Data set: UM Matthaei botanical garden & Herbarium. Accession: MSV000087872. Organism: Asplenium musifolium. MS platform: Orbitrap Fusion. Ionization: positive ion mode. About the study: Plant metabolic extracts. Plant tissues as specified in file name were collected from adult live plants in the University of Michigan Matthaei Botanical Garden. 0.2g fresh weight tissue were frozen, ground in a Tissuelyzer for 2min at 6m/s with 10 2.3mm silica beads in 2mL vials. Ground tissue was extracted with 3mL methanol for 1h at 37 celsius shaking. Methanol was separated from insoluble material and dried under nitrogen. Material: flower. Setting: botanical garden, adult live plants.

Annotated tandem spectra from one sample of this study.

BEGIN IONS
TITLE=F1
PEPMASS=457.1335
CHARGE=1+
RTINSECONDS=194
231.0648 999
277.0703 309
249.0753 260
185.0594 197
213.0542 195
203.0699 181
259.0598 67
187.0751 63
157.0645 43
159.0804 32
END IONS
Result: The ion is C20H25O12+. Confidence 1.00.
Annotated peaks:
157.0645: C11H9O+
185.0594: C12H9O2+
187.0751: C12H11O2+
203.0699: C12H11O3+
213.0542: C13H9O3+
231.0648: C13H11O4+
249.0753: C13H13O5+
259.0598: C14H11O5+
277.0703: C14H13O6+

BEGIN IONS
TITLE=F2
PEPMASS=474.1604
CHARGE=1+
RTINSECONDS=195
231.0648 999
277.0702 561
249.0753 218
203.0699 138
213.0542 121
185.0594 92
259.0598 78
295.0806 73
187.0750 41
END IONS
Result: The ion is C20H28NO12+. Confidence 0.99.
Annotated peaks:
185.0594: C12H9O2+
187.0750: C12H11O2+
203.0699: C12H11O3+
213.0542: C13H9O3+
231.0648: C13H11O4+
249.0753: C13H13O5+
259.0598: C14H11O5+
277.0702: C14H13O6+
295.0806: C14H15O7+

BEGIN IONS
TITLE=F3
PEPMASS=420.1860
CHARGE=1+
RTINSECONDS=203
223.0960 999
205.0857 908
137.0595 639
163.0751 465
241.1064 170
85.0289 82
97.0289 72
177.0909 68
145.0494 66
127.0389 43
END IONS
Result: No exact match. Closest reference: Benzenepentanoic acid, beta-(hexopyranosyloxy)-, O=C(O)CC(CCc1ccccc1)OC1OC(CO)C(O)C(O)C1O ([M+NH4]+ 374.1809), shifted by +46.0055 (+CH2O2). Likely C18H26O10, observed as [M+NH4]+. The link is tentative.
Annotated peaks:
85.0289: C4H5O2+
97.0289: C5H5O2+
127.0389: C6H7O3+
137.0595: C8H9O2+
163.0751: C10H11O2+
177.0909: C11H13O2+
205.0857: C12H13O3+
223.0960: C12H15O4+
241.1064: C12H17O5+

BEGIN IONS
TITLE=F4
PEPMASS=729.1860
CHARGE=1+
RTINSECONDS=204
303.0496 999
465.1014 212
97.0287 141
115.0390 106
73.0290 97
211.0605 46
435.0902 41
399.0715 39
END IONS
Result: Likely formula C31H36O20 ([M+H]+, ion C31H37O20+). Class: Flavonoids. Confidence 0.98.
Chance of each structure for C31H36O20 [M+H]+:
O=c1c(OC2OCC(O)C(O)C2OC2OCC(O)C(O)C2O)c(-c2ccc(O)c(O)c2)oc2cc(OC3OC(CO)C(O)C(O)C3O)cc(O)c12 (in silico), p=14%
Primflaside, O=c1c(OC2OC(CO)C(OC3OC(CO)C(O)C3OC3OCC(O)C(O)C3O)C(O)C2O)c(-c2ccc(O)c(O)c2)oc2cc(O)cc(O)c12, p=6%
O=c1c(OC2OCC(O)C(O)C2O)c(-c2ccc(O)c(O)c2)oc2cc(OC3OC(CO)C(O)C(O)C3OC3OCC(O)C(O)C3O)cc(O)c12, p=5%
O=c1c(OC2OC(CO)C(O)C2OC2OC(CO)C(O)C(O)C2OC2OCC(O)C(O)C2O)c(-c2ccc(O)c(O)c2)oc2cc(O)cc(O)c12 (in silico), p=3%
other, p=72%
Annotated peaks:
73.0290: C3H5O2+
97.0287: C5H5O2+
115.0390: C5H7O3+
211.0605: C10H11O5+
303.0496: C15H11O7+
465.1014: C21H21O12+

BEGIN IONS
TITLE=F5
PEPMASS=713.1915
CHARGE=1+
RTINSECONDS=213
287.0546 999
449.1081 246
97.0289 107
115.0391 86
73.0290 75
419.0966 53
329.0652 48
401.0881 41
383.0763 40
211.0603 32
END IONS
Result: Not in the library, but it fragments like Camelliaside B (CC1OC(OCC2OC(Oc3c(-c4ccc(O)cc4)oc4cc(O)cc(O)c4c3=O)C(OC3OCC(O)C(O)C3O)C(O)C2O)C(O)C(O)C1O) offset by -14.0157 = -CH2. That gives C31H36O19 ([M+H]+). Reads as one CH2 fewer (demethylated form or lower homolog). The formula is firmer than the structure.
Annotated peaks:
73.0290: C3H5O2+
97.0289: C5H5O2+
115.0391: C5H7O3+
211.0603: C10H11O5+
287.0546: C15H11O6+
419.0966: C20H19O10+
449.1081: C21H21O11+

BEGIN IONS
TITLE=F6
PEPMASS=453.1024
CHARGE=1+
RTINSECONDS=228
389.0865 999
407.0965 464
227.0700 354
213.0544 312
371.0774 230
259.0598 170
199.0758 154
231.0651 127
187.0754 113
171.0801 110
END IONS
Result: The ion is C20H21O12+. Confidence 0.95.
Annotated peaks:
171.0801: C12H11O+
187.0754: C12H11O2+
199.0758: C13H11O2+
213.0544: C13H9O3+
227.0700: C14H11O3+
231.0651: C13H11O4+
259.0598: C14H11O5+
371.0774: C19H15O8+ (CH6O4 lost)
389.0865: C19H17O9+ (CH2O2 + H2O lost)
407.0965: C19H19O10+ (CH2O2 lost)

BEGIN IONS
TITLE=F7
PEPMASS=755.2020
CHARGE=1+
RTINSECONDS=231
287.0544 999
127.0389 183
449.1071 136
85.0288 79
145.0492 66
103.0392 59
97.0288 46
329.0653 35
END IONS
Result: CC(O)(CC(=O)O)CC(=O)OCC1OC(Oc2c(-c3ccc(O)cc3)oc3cc(OC4OC(CO)C(O)C(O)C4O)cc(O)c3c2=O)C(O)C(O)C1O or a close isomer (C33H38O20, [M+H]+). Confidence 0.92.
Annotated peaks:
85.0288: C4H5O2+
97.0288: C5H5O2+
103.0392: C4H7O3+
127.0389: C6H7O3+
145.0492: C6H9O4+
287.0544: C15H11O6+
449.1071: C21H21O11+

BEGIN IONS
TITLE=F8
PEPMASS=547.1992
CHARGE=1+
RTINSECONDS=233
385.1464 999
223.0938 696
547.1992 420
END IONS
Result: Likely formula C22H36O14 ([M+Na]+, ion C22H36NaO14+). Confidence 0.97.
Annotated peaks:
223.0938: C10H16NaO4+
385.1464: C16H26NaO9+
547.1992: C22H36NaO14+ precursor

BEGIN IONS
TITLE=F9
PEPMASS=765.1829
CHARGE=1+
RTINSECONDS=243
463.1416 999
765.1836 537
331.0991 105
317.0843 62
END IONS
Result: quercetin 3-(2G-xylosylrutinoside), CC1OC(OCC2OC(Oc3c(-c4ccc(O)c(O)c4)oc4cc(O)cc(O)c4c3=O)C(OC3OCC(O)C(O)C3O)C(O)C2O)C(O)C(O)C1O or a close isomer (C32H38O20, [M+Na]+). Class: Flavonoids. Confidence 0.97.
Chance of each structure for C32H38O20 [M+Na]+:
quercetin 3-(2G-xylosylrutinoside), CC1OC(OCC2OC(Oc3c(-c4ccc(O)c(O)c4)oc4cc(O)cc(O)c4c3=O)C(OC3OCC(O)C(O)C3O)C(O)C2O)C(O)C(O)C1O, p=8%
CC1OC(OCC2OC(Oc3c(-c4ccc(O)c(O)c4)oc4cc(O)cc(O)c4c3=O)C(OC3OCC(O)(CO)C3O)C(O)C2O)C(O)C(O)C1O, p=7%
Helicianeoide B, CC1OC(Oc2c(-c3ccc(O)c(O)c3)oc3cc(O)cc(O)c3c2=O)C(OC2OC(COC3OCC(O)C(O)C3O)C(O)C(O)C2O)C(O)C1O, p=4%
CC1OC(OCC2OC(Oc3c(-c4ccc(O)c(O)c4)oc4cc(O)cc(O)c4c3=O)C(O)C(OC3OCC(O)C(O)C3O)C2O)C(O)C(O)C1O, p=3%
other, p=78%
Annotated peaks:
317.0843: C11H18NaO9+
331.0991: C12H20NaO9+
765.1836: C32H38NaO20+ precursor

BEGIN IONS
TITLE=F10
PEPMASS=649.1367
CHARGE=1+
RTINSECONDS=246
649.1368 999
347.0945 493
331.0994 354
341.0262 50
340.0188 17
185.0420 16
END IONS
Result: Likely formula C27H30O17 ([M+Na]+, ion C27H30NaO17+). Class: Flavonoids. Confidence 0.99.
Annotated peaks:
331.0994: C12H20NaO9+
341.0262: C15H10NaO8+
347.0945: C12H20NaO10+
649.1368: C27H30NaO17+ precursor

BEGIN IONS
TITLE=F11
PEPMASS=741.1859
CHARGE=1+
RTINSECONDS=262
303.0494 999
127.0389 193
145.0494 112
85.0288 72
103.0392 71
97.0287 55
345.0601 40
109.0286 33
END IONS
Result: The ion is C32H37O20+. Confidence 0.97.
Annotated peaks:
85.0288: C4H5O2+
97.0287: C5H5O2+
103.0392: C4H7O3+
127.0389: C6H7O3+
145.0494: C6H9O4+
303.0494: C15H11O7+

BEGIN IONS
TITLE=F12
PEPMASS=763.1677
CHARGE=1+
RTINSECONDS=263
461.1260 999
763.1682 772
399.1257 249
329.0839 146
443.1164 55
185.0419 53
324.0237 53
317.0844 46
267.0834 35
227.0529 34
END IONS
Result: Likely formula C32H36O20 ([M+Na]+, ion C32H36NaO20+). Confidence 0.94.
Chance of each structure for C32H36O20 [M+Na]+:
CC(O)(CC(=O)O)CC(=O)OCC1OC(Oc2c(-c3ccc(O)c(O)c3)oc3cc(O)cc(O)c3c2=O)C(OC2OCC(O)(CO)C2O)C(O)C1O (in silico), p=10%
other, p=90%
Annotated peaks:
185.0419: C6H10NaO5+
317.0844: C11H18NaO9+
329.0839: C12H18NaO9+
399.1257: C16H24NaO10+
443.1164: C17H24NaO12+
763.1682: C32H36NaO20+ precursor

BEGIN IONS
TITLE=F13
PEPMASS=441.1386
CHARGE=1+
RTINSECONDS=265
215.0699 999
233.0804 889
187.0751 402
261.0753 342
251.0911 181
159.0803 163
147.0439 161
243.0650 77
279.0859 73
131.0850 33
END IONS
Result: Tentative composition C20H25O11+. Confidence 0.86.
Annotated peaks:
147.0439: C9H7O2+
159.0803: C11H11O+
187.0751: C12H11O2+
215.0699: C13H11O3+
233.0804: C13H13O4+
243.0650: C14H11O4+
251.0911: C13H15O5+
261.0753: C14H13O5+
279.0859: C14H15O6+

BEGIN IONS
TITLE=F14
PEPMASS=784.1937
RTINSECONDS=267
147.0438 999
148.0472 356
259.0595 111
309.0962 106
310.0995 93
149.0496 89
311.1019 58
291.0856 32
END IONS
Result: No confident match or formula.

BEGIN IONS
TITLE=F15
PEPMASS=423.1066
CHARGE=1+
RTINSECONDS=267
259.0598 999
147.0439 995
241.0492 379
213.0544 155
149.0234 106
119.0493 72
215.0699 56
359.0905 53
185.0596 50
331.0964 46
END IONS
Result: The ion is C23H19O8+. Confidence 0.98.
Annotated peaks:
119.0493: C8H7O+
147.0439: C9H7O2+
149.0234: C8H5O3+
185.0596: C12H9O2+
213.0544: C13H9O3+
215.0699: C13H11O3+
241.0492: C14H9O4+
259.0598: C14H11O5+
331.0964: C21H15O4+ (C2H4O4 lost)
359.0905: C22H15O5+ (CH2O2 + H2O lost)

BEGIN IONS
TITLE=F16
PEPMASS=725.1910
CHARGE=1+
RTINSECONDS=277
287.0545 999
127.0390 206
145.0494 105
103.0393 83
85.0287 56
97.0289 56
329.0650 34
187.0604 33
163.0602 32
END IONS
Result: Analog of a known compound (O=c1c(OC2OC(CO)C(O)C(OC3OC(CO)C(O)C(O)C3OC3OCC(O)C(O)C3O)C2O)c(-c2ccc(O)cc2)oc2cc(O)cc(O)c12); mass difference -18.0106, -H2O. Ion formula C32H37O19+. Most simply water lost: an anhydro form, or an in-source dehydration ion of the same compound, position undetermined. Treat the relationship as a lead only.
Annotated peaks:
85.0287: C4H5O2+
97.0289: C5H5O2+
127.0390: C6H7O3+
145.0494: C6H9O4+
163.0602: C6H11O5+
287.0545: C15H11O6+

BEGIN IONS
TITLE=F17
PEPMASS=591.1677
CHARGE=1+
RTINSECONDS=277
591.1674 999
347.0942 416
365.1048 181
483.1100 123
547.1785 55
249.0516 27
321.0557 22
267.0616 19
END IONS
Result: Likely formula C26H32O14 ([M+Na]+, ion C26H32NaO14+). Confidence 0.99.
Chance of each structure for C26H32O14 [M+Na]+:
O=C(OCc1ccccc1)c1c(O)cccc1OC1OC(COC2OC(CO)C(O)C(O)C2O)C(O)C(O)C1O (in silico), p=13%
other, p=87%
Annotated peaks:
249.0516: C14H10NaO3+
347.0942: C12H20NaO10+
365.1048: C12H22NaO11+
483.1100: C19H24NaO13+
547.1785: C25H32NaO12+ (CO2 lost)
591.1674: C26H32NaO14+ precursor

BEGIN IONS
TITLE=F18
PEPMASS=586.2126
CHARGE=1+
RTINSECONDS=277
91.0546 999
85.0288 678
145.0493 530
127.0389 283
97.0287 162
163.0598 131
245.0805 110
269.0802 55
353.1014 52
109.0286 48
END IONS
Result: Likely formula C26H32O14 ([M+NH4]+, ion C26H36NO14+). Confidence 1.00.
Annotated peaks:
85.0288: C4H5O2+
91.0546: C7H7+
97.0287: C5H5O2+
109.0286: C6H5O2+
127.0389: C6H7O3+
145.0493: C6H9O4+
163.0598: C6H11O5+
245.0805: C14H13O4+
269.0802: C16H13O4+

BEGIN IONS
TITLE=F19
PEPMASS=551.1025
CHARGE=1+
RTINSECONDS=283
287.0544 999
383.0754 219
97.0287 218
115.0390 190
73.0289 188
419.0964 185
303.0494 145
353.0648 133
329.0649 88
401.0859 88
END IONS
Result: Likely formula C24H22O15 ([M+H]+, ion C24H23O15+). Confidence 0.93.
Annotated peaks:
73.0289: C3H5O2+
97.0287: C5H5O2+
115.0390: C5H7O3+
287.0544: C15H11O6+
303.0494: C15H11O7+
329.0649: C17H13O7+
353.0648: C19H13O7+
383.0754: C20H15O8+
401.0859: C20H17O9+
419.0964: C20H19O10+

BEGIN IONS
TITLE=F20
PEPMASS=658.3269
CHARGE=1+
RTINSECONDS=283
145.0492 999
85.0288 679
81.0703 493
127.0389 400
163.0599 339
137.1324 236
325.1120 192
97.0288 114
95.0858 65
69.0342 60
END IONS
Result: Likely formula C28H48O16 ([M+NH4]+, ion C28H52NO16+). Confidence 0.99.
Annotated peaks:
69.0342: C4H5O+
81.0703: C6H9+
85.0288: C4H5O2+
95.0858: C7H11+
97.0288: C5H5O2+
127.0389: C6H7O3+
137.1324: C10H17+
145.0492: C6H9O4+
163.0599: C6H11O5+
325.1120: C12H21O10+

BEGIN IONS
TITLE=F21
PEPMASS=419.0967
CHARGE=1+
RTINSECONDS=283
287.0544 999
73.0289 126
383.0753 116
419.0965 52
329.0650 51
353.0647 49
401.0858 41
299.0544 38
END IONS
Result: The ion is C20H19O10+. Confidence 1.00.
Annotated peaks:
73.0289: C3H5O2+
287.0544: C15H11O6+
329.0650: C17H13O7+ (C3H6O3 lost)
353.0647: C19H13O7+ (CH6O3 lost)
383.0753: C20H15O8+ (2 H2O lost)
401.0858: C20H17O9+ (H2O lost)
419.0965: C20H19O10+ precursor

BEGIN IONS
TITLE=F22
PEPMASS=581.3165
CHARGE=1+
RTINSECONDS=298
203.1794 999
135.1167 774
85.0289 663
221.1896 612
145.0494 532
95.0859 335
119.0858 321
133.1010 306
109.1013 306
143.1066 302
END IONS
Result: The ion is C27H49O13+. Confidence 0.99.
Annotated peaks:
85.0289: C4H5O2+
95.0859: C7H11+
109.1013: C8H13+
119.0858: C9H11+
133.1010: C10H13+
135.1167: C10H15+
143.1066: C8H15O2+
145.0494: C6H9O4+
203.1794: C15H23+
221.1896: C15H25O+

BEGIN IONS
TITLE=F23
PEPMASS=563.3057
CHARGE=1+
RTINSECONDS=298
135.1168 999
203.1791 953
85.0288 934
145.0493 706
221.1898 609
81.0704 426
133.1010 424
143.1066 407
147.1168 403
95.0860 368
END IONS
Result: The ion is C27H47O12+. Confidence 1.00.
Annotated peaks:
81.0704: C6H9+
85.0288: C4H5O2+
95.0860: C7H11+
133.1010: C10H13+
135.1168: C10H15+
143.1066: C8H15O2+
145.0493: C6H9O4+
147.1168: C11H15+
203.1791: C15H23+
221.1898: C15H25O+

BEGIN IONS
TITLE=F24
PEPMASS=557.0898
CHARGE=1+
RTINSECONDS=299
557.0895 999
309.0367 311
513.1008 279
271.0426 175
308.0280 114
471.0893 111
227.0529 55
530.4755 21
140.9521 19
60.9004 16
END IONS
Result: Likely formula C24H22O14 ([M+Na]+, ion C24H22NaO14+). Confidence 0.99.
Chance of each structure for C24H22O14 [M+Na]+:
UNII-Y21Y84KXUM, O=C(O)CC(=O)OCC1OC(Oc2c(-c3ccc(O)cc3)oc3cc(O)cc(O)c3c2=O)C(O)C(O)C1O, p=49%
O=C(O)CC(=O)OC1C(O)C(CO)OC(Oc2c(-c3ccc(O)cc3)oc3cc(O)cc(O)c3c2=O)C1O, p=13%
O=C(O)CC(=O)OC1C(CO)OC(Oc2c(-c3ccc(O)cc3)oc3cc(O)cc(O)c3c2=O)C(O)C1O, p=11%
other, p=27%
Annotated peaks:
227.0529: C8H12NaO6+
271.0426: C9H12NaO8+
308.0280: C15H9NaO6+•
309.0367: C15H10NaO6+
471.0893: C21H20NaO11+ (C3H2O3 lost)
513.1008: C23H22NaO12+ (CO2 lost)
557.0895: C24H22NaO14+ precursor

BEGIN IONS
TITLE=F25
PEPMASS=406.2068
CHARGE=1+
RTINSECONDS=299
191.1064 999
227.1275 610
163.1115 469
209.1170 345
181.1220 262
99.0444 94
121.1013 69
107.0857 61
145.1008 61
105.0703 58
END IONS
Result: Likely formula C18H28O9 ([M+NH4]+, ion C18H32NO9+). Confidence 0.99.
Chance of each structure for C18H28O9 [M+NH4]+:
12:4+3O fatty acyl hexoside, O=C(O)CC1CCC(=O)C1CC=CCCOC1OC(CO)C(O)C(O)C1O, p=6%
CC=CC(CC1C(=O)CCC1CC(=O)O)OC1OC(CO)C(O)C(O)C1O, p=5%
other, p=89%
Annotated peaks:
99.0444: C5H7O2+
105.0703: C8H9+
107.0857: C8H11+
121.1013: C9H13+
145.1008: C11H13+
163.1115: C11H15O+
181.1220: C11H17O2+
191.1064: C12H15O2+
209.1170: C12H17O3+
227.1275: C12H19O4+

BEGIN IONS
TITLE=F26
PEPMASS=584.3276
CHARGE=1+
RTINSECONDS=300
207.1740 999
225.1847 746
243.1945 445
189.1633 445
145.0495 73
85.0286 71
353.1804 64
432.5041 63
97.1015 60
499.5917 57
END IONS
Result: Likely formula C26H46O13 ([M+NH4]+, ion C26H50NO13+). Confidence 0.95.
Annotated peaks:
85.0286: C4H5O2+
97.1015: C7H13+
145.0495: C6H9O4+
189.1633: C14H21+
207.1740: C14H23O+
225.1847: C14H25O2+
243.1945: C14H27O3+
353.1804: C15H29O9+

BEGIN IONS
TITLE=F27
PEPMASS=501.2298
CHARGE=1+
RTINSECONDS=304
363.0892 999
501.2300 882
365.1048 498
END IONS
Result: Likely formula C22H38O11 ([M+Na]+, ion C22H38NaO11+). Confidence 0.99.
Chance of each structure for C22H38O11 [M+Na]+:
C=CC(C)(CCC=C(C)C)OC1OC(COC2OC(CO)C(O)C(O)C2O)C(O)C(O)C1O (in silico), p=15%
C=CC(C)(CCC=C(C)C)OC1OC(CO)C(OC2OC(CO)C(O)C(O)C2O)C(O)C1O, p=7%
Jasminoside N, CC(C)=CCCC(C)=CCOC1OC(COC2OC(CO)C(O)C(O)C2O)C(O)C(O)C1O, p=5%
other, p=73%
Annotated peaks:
363.0892: C12H20NaO11+
365.1048: C12H22NaO11+
501.2300: C22H38NaO11+ precursor

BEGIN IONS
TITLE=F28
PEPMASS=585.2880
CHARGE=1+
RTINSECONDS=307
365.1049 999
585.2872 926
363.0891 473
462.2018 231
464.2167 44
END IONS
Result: Likely formula C27H46O12 ([M+Na]+, ion C27H46NaO12+). Class: Prenol lipids. Confidence 0.98.
Annotated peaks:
363.0891: C12H20NaO11+
365.1049: C12H22NaO11+
585.2872: C27H46NaO12+ precursor

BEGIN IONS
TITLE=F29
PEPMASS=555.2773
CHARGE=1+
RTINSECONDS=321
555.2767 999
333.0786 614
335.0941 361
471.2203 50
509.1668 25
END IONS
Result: Likely formula C26H44O11 ([M+Na]+, ion C26H44NaO11+). Class: Prenol lipids. Confidence 0.99.
Annotated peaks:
333.0786: C11H18NaO10+
335.0941: C11H20NaO10+
471.2203: C21H36NaO10+ (C5H8O lost)
555.2767: C26H44NaO11+ precursor

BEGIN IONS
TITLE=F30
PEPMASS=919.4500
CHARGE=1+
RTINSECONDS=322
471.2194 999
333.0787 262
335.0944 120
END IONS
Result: The ion is C42H72NaO20+. This ion alone may not settle the call. Confidence 0.92.
Annotated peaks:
333.0787: C11H18NaO10+
335.0944: C11H20NaO10+
